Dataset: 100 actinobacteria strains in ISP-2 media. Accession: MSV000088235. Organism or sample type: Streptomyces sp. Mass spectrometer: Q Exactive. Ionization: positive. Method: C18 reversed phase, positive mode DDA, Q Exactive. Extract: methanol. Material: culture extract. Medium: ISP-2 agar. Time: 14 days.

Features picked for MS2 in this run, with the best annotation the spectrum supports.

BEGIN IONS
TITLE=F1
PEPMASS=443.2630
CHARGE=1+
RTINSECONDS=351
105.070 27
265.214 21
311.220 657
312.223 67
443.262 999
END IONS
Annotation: Fragments: 311.220 C16H32NaO4+, 105.070 C8H9+. Ion C21H40NaO8+, likely [M+Na]+ of C21H40O8; structure open. Class: Fatty Acyls. (p = 0.98)

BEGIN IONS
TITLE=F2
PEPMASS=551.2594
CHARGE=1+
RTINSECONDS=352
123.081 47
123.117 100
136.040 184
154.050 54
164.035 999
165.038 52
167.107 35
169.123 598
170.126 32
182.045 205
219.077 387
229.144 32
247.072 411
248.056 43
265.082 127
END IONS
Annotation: Main product ions: 169.123 C10H17O2+, 164.035 C8H6NO3+. Composition C27H39N2O10+; not identified further. Class: Benzene and substituted derivatives. (p = 0.99)

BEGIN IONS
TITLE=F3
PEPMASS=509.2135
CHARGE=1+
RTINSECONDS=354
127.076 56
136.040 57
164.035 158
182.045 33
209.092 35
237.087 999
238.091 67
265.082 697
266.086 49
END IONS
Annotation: Fragments: 265.082 C12H13N2O5+, 237.087 C11H13N2O4+, 164.035 C8H6NO3+. Composition C24H33N2O10+; not identified further. Class: Benzene and substituted derivatives. (p = 0.94)
